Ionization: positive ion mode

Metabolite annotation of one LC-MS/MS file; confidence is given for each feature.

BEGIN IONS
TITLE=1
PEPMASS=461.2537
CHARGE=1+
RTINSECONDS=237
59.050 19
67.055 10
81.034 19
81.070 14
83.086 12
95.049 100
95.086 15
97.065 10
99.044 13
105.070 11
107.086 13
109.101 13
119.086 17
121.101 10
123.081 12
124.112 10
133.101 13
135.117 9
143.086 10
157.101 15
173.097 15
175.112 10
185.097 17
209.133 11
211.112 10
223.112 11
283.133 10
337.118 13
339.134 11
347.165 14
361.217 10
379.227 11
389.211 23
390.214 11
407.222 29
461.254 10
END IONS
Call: The ion is C26H37O7+. (p = 0.99)

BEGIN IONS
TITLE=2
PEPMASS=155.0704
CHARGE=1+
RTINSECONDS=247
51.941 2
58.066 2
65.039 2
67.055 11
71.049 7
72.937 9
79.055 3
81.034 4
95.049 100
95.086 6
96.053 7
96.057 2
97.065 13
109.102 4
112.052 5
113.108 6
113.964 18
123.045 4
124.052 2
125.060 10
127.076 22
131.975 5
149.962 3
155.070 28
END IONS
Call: The ion is C8H11O3+. (p = 1.00)

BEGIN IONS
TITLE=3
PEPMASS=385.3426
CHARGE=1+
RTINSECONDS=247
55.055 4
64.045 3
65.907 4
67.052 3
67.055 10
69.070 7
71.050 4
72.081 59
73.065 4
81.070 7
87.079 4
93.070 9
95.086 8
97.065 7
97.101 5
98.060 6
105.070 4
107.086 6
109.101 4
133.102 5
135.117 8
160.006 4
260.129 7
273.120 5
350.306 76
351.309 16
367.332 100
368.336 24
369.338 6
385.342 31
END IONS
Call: Likely formula C22H44N2O3 ([M+H]+, ion C22H45N2O3+). (p = 0.96)

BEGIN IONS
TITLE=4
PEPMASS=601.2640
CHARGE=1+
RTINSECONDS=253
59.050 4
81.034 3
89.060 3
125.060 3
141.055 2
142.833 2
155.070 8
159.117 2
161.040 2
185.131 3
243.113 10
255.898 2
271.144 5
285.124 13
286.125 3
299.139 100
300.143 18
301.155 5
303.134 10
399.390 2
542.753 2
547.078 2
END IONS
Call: The ion is C33H37N4O7+. (p = 0.95)

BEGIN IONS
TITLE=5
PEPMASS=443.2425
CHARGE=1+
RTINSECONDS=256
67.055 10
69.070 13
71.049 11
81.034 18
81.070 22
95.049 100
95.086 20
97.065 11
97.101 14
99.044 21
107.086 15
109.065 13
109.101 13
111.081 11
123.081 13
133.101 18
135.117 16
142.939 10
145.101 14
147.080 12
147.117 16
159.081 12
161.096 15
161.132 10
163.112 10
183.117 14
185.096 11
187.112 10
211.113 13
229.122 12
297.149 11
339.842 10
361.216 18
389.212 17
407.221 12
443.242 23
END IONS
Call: The ion is C26H35O6+. (p = 1.00)

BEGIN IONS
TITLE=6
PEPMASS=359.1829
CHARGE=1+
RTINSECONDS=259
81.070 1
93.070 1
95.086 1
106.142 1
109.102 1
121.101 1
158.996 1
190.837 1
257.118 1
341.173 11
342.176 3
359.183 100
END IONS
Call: Likely formula C19H28O5 ([M+Na]+, ion C19H28NaO5+). (p = 0.93)

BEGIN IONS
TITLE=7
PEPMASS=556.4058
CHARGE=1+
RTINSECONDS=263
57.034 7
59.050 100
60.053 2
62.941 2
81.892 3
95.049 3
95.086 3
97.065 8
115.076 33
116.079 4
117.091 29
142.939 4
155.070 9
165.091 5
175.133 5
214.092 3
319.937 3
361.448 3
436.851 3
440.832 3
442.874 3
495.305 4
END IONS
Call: Likely formula C27H54O10 ([M+NH4]+, ion C27H58NO10+). (p = 0.93).
Structure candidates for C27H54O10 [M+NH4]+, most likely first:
CC(O)COC(C)COC(C)COC(C)COC(C)COC(C)COC(C)COC(C)COCC1CO1 (in silico), p=11%
CC(CO)OCC(C)OCC(C)OCC(C)OCC(C)OCC(C)OCC(C)OCC(C)OCC1CO1 (in silico), p=3%
not listed, p=86%

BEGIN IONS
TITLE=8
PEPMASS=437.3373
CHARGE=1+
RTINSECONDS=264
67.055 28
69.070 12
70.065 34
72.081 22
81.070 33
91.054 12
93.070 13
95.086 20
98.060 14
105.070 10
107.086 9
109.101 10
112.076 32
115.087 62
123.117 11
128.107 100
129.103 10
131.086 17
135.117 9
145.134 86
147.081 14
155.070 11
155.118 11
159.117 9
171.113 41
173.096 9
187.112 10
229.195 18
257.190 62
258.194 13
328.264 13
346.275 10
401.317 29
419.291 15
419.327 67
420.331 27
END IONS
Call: Likely formula C25H44N2O4 ([M+H]+, ion C25H45N2O4+). (p = 0.81)

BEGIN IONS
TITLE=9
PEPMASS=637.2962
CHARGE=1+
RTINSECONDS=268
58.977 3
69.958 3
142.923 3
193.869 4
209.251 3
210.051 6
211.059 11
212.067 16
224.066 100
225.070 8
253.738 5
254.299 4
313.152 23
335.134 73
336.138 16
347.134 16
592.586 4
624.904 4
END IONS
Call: No annotation.

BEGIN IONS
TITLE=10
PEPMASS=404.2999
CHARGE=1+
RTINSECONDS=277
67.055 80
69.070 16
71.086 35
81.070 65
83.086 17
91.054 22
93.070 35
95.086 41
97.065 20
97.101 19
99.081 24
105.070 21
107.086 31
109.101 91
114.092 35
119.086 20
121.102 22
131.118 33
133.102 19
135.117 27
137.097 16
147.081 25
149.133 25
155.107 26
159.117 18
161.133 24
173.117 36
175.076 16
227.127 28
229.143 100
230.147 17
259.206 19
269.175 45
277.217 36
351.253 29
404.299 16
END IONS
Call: The ion is C21H42NO6+. (p = 0.99)

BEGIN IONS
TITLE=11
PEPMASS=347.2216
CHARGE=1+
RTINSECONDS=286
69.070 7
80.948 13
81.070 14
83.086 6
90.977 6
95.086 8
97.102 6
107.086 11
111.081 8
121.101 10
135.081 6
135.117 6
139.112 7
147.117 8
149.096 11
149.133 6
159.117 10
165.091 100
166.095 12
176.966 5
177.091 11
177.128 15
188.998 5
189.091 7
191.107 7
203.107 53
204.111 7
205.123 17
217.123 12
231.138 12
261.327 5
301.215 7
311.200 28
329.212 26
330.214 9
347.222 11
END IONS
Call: Likely formula C21H30O4 ([M+H]+, ion C21H31O4+). (p = 0.93).
Structure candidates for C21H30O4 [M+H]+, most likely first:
Cc1c(C)c2c(c(C)c1O)C=CC(C)(CCCC(C)CCC(=O)O)O2 (in silico), p=13%
not listed, p=87%

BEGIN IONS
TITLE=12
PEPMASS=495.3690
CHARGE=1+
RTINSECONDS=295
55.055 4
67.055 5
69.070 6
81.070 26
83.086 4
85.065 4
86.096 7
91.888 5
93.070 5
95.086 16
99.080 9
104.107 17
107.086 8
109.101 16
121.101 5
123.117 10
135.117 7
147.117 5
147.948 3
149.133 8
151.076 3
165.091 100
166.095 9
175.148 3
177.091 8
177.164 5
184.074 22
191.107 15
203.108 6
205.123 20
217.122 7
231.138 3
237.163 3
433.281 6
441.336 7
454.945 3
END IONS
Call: Likely formula C29H50O6 ([M+H]+, ion C29H51O6+). Class: Prenol lipids. (p = 0.90)

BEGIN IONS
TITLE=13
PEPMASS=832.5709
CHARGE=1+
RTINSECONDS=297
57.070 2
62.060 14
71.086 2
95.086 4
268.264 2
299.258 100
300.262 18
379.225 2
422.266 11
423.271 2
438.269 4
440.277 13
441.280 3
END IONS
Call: Not annotated.

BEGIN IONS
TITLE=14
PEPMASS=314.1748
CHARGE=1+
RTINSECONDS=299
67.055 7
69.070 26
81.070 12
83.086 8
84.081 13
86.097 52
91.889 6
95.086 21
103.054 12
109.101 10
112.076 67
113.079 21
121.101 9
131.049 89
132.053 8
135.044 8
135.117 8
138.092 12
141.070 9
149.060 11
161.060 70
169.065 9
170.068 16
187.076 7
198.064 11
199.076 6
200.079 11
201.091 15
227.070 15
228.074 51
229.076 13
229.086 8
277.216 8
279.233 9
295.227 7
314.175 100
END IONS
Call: The ion is C19H24NO3+. (p = 1.00)

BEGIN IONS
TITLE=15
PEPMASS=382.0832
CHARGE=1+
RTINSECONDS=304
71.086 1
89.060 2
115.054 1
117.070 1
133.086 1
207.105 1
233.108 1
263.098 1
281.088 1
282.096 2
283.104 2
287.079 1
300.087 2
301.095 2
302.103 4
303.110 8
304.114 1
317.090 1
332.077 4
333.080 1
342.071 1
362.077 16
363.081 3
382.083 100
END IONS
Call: Neutral formula C17H14F3N3O2S ([M+H]+); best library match celecoxib, SMILES Cc1ccc(-c2cc(C(F)(F)F)nn2-c2ccc(S(N)(=O)=O)cc2)cc1.

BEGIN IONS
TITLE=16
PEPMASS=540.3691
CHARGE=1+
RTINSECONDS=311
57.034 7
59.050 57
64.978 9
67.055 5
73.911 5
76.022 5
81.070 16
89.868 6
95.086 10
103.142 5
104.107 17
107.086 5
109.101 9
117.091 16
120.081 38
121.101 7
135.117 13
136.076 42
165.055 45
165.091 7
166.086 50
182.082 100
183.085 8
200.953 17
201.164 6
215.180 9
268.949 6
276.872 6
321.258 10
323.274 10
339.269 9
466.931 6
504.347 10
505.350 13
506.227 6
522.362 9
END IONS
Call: The ion is C33H50NO5+. (p = 1.00)

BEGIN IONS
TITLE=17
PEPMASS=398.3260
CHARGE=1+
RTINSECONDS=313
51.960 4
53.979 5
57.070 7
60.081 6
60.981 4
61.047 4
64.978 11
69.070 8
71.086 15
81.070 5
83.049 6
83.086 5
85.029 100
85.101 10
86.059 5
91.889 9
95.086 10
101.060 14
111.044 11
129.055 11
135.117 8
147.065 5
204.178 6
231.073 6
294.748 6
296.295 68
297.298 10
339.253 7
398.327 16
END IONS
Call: [M+H]+ of CAR 16:1, C23H43NO4 (rule-based lipid annotation). Double-bond position and branching are not determined.

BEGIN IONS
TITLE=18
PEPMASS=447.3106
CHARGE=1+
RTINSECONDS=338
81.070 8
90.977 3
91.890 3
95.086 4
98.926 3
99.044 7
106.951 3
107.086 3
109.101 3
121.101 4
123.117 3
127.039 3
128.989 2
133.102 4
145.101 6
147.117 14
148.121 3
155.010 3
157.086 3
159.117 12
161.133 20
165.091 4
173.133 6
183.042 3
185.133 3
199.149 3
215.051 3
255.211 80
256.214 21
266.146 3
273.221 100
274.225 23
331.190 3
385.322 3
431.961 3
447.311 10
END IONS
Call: Likely formula C27H42O5 ([M+H]+, ion C27H43O5+). Class: Steroids and steroid derivatives. (p = 0.96).
Structure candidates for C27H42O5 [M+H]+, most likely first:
CC1COC2(OC3CC4C5CCC6CC(O)CCC6(C)C5CCC4(C)C3C2C)C(O)C1=O, p=30%
CC1C2C(CC3C4CCC5CC(O)CCC5(C)C4CCC32C)OC12CCC(C(=O)O)CO2 (in silico), p=4%
not listed, p=66%
